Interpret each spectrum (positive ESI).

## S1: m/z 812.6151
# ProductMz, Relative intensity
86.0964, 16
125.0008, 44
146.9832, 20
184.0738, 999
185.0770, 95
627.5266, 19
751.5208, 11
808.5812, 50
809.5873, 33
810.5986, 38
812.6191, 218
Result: Lipid PC 38:3 (C46H86NO8P, [M+H]+); chains and positions are not fixed. Retention time: 652 s.

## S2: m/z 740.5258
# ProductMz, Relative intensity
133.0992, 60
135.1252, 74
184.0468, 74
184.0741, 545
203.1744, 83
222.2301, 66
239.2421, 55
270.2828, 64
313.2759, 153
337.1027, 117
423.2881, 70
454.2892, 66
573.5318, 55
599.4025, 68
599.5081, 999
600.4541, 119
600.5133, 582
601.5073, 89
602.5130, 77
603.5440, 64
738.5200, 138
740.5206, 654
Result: Fragment formulas: 600.5133 C35H71NO4P+, 599.5081 C39H67O4+, 184.0741 C5H15NO4P+. Composition C41H75NO8P+; not identified further. Likely class: Glycerophospholipids. Retention time: 662 s.

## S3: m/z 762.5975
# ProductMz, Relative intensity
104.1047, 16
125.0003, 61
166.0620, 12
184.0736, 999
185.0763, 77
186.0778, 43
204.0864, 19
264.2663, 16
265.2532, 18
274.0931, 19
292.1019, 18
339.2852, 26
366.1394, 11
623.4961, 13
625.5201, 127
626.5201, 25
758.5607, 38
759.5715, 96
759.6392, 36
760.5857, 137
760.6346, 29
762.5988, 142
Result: Level 3: PC 34:0 | C42H84NO8P | [M+H]+. Retention time: 667 s.

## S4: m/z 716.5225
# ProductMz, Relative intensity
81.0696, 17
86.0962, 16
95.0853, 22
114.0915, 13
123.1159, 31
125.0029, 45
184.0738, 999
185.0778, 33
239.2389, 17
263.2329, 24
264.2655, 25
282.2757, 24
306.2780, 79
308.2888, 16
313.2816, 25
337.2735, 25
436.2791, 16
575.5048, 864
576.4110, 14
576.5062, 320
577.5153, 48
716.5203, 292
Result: Peaks explained: 575.5048 C37H67O4+, 306.2780 C20H36NO+, 184.0738 C5H15NO4P+. Composition C39H75NO8P+; not identified further. Likely class: Glycerophospholipids. Retention time: 680 s.

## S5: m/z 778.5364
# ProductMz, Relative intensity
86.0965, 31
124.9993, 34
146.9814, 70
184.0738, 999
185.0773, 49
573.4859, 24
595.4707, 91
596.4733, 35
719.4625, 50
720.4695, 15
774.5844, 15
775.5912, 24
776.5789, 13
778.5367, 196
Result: Lipid PC 36:6 (C44H76NO8P, [M+H]+); chains and positions are not fixed. Retention time: 690 s.

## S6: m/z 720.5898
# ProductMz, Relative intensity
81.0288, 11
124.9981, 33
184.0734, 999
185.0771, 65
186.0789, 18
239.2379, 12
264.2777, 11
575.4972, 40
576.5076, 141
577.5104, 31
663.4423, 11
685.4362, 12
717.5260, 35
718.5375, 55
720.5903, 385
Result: Level 3: PC O-32:0 | C40H82NO7P | [M+H]+. Sum composition; the individual chains are not resolved. Retention time: 691 s.

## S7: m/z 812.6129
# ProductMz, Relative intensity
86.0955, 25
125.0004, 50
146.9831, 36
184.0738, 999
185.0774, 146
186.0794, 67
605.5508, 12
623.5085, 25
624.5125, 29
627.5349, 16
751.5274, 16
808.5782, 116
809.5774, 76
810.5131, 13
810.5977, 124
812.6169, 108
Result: Ion C46H87NO8P+, likely [M+H]+ of C46H86NO8P; structure open. Retention time: 695 s.

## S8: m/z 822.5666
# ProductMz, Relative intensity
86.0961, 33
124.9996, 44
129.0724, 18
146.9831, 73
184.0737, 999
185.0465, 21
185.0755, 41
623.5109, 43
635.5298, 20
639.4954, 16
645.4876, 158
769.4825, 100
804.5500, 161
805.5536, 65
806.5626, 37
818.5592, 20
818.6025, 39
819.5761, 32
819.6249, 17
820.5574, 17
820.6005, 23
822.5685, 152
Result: Fragments: 804.5500 C46H79NO8P+, 184.0737 C5H15NO4P+, 124.9996 C2H6O4P+. Lipid PC 38:6;O (C46H80NO9P, [M+H]+); chains and positions are not fixed. Retention time: 695 s.

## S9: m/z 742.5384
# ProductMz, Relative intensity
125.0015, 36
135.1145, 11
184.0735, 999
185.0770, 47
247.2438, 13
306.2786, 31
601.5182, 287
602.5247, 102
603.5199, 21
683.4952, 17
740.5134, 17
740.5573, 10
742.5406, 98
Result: Fragments: 602.5247 C35H73NO4P+, 601.5182 C39H69O4+, 184.0735 C5H15NO4P+. Composition C41H77NO8P+; not identified further. Likely class: Glycerophospholipids. Retention time: 696 s.

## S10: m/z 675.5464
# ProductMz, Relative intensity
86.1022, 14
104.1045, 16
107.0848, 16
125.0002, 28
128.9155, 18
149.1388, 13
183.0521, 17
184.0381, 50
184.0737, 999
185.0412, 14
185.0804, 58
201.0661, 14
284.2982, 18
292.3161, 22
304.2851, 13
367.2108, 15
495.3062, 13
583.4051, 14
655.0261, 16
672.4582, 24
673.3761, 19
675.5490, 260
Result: SM 32:1;O2, C37H75N2O6P, [M+H]+; sphingomyelin by its class-specific fragments. Retention time: 710 s.

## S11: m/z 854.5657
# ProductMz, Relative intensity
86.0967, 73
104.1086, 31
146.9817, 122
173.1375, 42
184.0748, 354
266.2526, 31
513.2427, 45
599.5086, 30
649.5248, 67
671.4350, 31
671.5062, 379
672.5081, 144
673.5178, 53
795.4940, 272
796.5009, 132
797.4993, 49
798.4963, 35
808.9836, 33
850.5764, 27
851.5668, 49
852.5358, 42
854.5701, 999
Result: Peaks explained: 795.4940 C45H73NaO8P+, 649.5248 C43H69O4+, 513.2427 C27H39NaO6P+, 146.9817 C2H5NaO4P+, 104.1086 C5H14NO+, 86.0967 C5H12N+. Composition C48H82NNaO8P+; not identified further. Likely class: Glycerophospholipids. Retention time: 717 s.

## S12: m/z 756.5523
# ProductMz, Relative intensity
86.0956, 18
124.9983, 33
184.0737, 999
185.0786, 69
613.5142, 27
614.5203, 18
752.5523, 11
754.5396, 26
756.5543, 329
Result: Lipid: PC 34:3 (C42H78NO8P, [M+H]+). Only the total of carbons and double bonds is known. Retention time: 723 s.

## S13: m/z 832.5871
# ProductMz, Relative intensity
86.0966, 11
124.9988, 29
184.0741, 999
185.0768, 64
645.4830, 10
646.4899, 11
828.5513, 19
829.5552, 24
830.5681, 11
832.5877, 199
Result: phosphatidylcholine; PC 40:7; C48H82NO8P; [M+H]+. Sum composition; the individual chains are not resolved. Retention time: 732 s.

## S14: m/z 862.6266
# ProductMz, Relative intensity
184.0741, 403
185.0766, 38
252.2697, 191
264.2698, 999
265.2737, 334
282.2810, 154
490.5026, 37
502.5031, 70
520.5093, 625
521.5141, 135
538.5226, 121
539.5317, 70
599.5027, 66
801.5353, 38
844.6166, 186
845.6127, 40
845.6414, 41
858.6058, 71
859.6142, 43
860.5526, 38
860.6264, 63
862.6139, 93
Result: Tentative: Hex2Cer 18:1;O2/16:0 (C46H87NO13, [M+H]+). Class: dihexosylceramide. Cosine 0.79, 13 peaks. Retention time: 735 s.

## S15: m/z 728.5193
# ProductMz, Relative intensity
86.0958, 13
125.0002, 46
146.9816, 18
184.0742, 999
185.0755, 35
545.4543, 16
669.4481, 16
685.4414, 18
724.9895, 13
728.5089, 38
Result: phosphatidylcholine; PC 32:3; C40H74NO8P; [M+H]+. Sum composition; the individual chains are not resolved. Retention time: 735 s.

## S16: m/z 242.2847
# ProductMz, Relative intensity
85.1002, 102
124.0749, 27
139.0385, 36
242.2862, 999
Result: Composition C16H36N+; not identified further. Retention time: 746 s.

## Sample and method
Sample origin: Mus musculus
MS platform: Bruker impact HD (Q-TOF)
This injection: time: embryonic day 17.5; material: fetal liver
Data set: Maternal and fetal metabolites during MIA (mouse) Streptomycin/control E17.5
